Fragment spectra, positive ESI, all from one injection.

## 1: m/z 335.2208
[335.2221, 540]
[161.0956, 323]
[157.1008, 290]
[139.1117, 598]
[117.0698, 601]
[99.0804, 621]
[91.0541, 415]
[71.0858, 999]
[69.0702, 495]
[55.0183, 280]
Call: Ion formula C20H31O4+; adduct and structure open. Retention 254 s.
Assigned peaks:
  335.2221 = C20H31O4+ precursor
  161.0956 = C11H13O+
  157.1008 = C12H13+
  139.1117 = C9H15O+
  117.0698 = C9H9+
  99.0804 = C6H11O+
  91.0541 = C7H7+
  71.0858 = C5H11+
  69.0702 = C5H9+
  55.0183 = C3H3O+

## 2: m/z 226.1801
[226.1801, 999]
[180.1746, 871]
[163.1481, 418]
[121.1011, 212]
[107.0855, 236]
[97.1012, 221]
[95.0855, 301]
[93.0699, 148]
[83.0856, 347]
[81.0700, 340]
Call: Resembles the [M+H-H2O]+ spectrum of FA 13:1;O2 (m/z 227.1642); the precursor differs by +HN -O. That gives C13H24NO2+. Suggests O replaced by NH (such as acid to amide). Treat the relationship as a lead only. Retention 258 s.
Assigned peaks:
  226.1801 = C13H24NO2+ precursor
  180.1746 = C12H22N+ (loss of CH2O2)
  163.1481 = C12H19+ (loss of CH5NO2)
  121.1011 = C9H13+
  107.0855 = C8H11+
  97.1012 = C7H13+
  95.0855 = C7H11+
  93.0699 = C7H9+
  83.0856 = C6H11+
  81.0700 = C6H9+

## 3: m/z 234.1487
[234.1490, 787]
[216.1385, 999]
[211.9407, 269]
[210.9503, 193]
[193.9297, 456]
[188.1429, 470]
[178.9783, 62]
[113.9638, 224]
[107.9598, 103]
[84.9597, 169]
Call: Ion formula C14H20NO2+; adduct and structure open. Retention 187 s.
Assigned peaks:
  234.1490 = C14H20NO2+ precursor
  216.1385 = C14H18NO+ (loss of H2O)
  188.1429 = C13H18N+ (loss of CH2O2)

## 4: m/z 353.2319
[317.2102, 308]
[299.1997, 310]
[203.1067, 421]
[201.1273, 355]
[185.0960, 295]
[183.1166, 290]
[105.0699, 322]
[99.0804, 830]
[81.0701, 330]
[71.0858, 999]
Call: Ion formula C20H33O5+; adduct and structure open. Retention 255 s.
Assigned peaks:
  317.2102 = C20H29O3+ (loss of 2 H2O)
  299.1997 = C20H27O2+ (loss of 3 H2O)
  185.0960 = C13H13O+
  183.1166 = C14H15+
  105.0699 = C8H9+
  99.0804 = C6H11O+
  81.0701 = C6H9+
  71.0858 = C5H11+

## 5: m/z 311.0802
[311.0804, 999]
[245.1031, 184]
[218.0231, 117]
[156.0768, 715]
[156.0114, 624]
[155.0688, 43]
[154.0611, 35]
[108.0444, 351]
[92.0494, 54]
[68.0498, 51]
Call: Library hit: Sulfadimethoxine; C12H14N4O4S; [M+H]+; c1cc(N)ccc1S(=O)(=O)Nc1cc(OC)nc(OC)n1. The isomer Sulfadoxine (COc1ncnc(NS(=O)(=O)c2ccc(N)cc2)c1OC) fits about as well. Retention 218 s.
Assigned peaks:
  311.0804 = C12H15N4O4S+ precursor
  245.1031 = C12H13N4O2+ (loss of H2O2S)
  218.0231 = C6H8N3O4S+ (loss of C6H7N)
  156.0768 = C6H10N3O2+
  156.0114 = C6H6NO2S+
  154.0611 = C6H8N3O2+
  108.0444 = C6H6NO+
  92.0494 = C6H6N+

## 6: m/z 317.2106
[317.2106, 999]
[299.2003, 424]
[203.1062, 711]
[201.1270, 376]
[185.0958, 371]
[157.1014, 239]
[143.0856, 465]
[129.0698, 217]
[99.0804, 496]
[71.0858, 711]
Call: Ion formula C20H29O3+; adduct and structure open. May be an in-source fragment. Retention 256 s.
Assigned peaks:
  317.2106 = C20H29O3+ precursor
  299.2003 = C20H27O2+ (loss of H2O)
  203.1062 = C13H15O2+
  201.1270 = C14H17O+
  185.0958 = C13H13O+
  157.1014 = C12H13+
  143.0856 = C11H11+
  129.0698 = C10H9+
  99.0804 = C6H11O+
  71.0858 = C5H11+

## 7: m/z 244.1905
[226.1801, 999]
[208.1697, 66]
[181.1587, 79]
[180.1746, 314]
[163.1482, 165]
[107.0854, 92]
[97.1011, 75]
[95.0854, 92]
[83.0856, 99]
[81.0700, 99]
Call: Ion C13H26NO3+, likely [M+H]+ of C13H25NO3; structure open. Retention 258 s.
Structure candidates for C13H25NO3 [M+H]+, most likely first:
  21% 13-amino-13-oxotridecanoic acid, NC(=O)CCCCCCCCCCCC(=O)O (in silico)
  79% something else
Assigned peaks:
  226.1801 = C13H24NO2+ (loss of H2O)
  208.1697 = C13H22NO+ (loss of 2 H2O)
  181.1587 = C12H21O+ (loss of CH5NO2)
  180.1746 = C12H22N+ (loss of CH2O2 + H2O)
  163.1482 = C12H19+ (loss of CH7NO3)
  107.0854 = C8H11+
  97.1011 = C7H13+
  95.0854 = C7H11+
  83.0856 = C6H11+
  81.0700 = C6H9+

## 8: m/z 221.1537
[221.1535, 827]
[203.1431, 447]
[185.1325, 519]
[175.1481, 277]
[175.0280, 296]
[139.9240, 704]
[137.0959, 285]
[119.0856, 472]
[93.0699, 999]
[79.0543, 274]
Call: Ion formula C14H21O2+; adduct and structure open. Retention 237 s.
Assigned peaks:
  221.1535 = C14H21O2+ precursor
  203.1431 = C14H19O+ (loss of H2O)
  185.1325 = C14H17+ (loss of 2 H2O)
  175.1481 = C13H19+ (loss of CH2O2)
  137.0959 = C9H13O+ (loss of C5H8O)
  119.0856 = C9H11+
  93.0699 = C7H9+
  79.0543 = C6H7+

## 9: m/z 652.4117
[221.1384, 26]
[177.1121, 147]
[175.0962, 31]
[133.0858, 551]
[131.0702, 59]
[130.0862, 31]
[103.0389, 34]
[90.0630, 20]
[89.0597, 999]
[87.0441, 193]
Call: Formula C28H58O15, ion [M+NH4]+. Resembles HO-PEG14-OH (OCCOCCOCCOCCOCCOCCOCCOCCOCCOCCOCCOCCOCCOCCO) but not peak for peak; possibly an isomer. Retention 188 s.
Assigned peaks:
  221.1384 = C10H21O5+
  177.1121 = C8H17O4+
  175.0962 = C8H15O4+
  133.0858 = C6H13O3+
  131.0702 = C6H11O3+
  89.0597 = C4H9O2+
  87.0441 = C4H7O2+

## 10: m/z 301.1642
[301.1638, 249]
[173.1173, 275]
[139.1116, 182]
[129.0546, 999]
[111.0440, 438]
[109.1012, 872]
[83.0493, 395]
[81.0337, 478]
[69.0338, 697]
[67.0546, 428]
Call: Ion formula C15H25O6+; adduct and structure open. Retention 189 s.
Assigned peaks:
  301.1638 = C15H25O6+ precursor
  173.1173 = C9H17O3+
  139.1116 = C9H15O+
  129.0546 = C6H9O3+
  111.0440 = C6H7O2+
  109.1012 = C8H13+
  83.0493 = C5H7O+
  81.0337 = C5H5O+
  69.0338 = C4H5O+
  67.0546 = C5H7+

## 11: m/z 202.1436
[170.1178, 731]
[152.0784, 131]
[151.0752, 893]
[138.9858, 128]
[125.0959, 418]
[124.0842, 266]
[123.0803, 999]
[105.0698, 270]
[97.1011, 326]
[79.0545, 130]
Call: Ion formula C10H20NO3+; adduct and structure open. Retention 204 s.
Assigned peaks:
  170.1178 = C9H16NO2+ (loss of CH4O)
  125.0959 = C8H13O+ (loss of C2H7NO2)
  123.0803 = C8H11O+ (loss of C2H9NO2)
  105.0698 = C8H9+ (loss of C2H11NO3)
  97.1011 = C7H13+
  79.0545 = C6H7+

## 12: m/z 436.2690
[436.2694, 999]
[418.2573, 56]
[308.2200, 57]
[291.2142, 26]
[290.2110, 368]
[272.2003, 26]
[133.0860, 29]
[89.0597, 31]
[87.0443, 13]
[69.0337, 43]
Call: Ion formula C24H38NO6+; adduct and structure open. Retention 242 s.
Assigned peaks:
  436.2694 = C24H38NO6+ precursor
  418.2573 = C24H36NO5+ (loss of H2O)
  290.2110 = C18H28NO2+
  272.2003 = C18H26NO+
  69.0337 = C4H5O+

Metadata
Organism: Mus musculus
Instrument: Q Exactive
Study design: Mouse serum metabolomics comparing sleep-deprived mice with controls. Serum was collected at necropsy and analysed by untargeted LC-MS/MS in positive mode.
Material: serum
Health: healthy
Strain: C57BL/6N
Method: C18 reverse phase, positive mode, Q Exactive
Treatment: control (no sleep deprivation)
Extract: methanol-water (4:1)
Study: ONR Primary - plasma
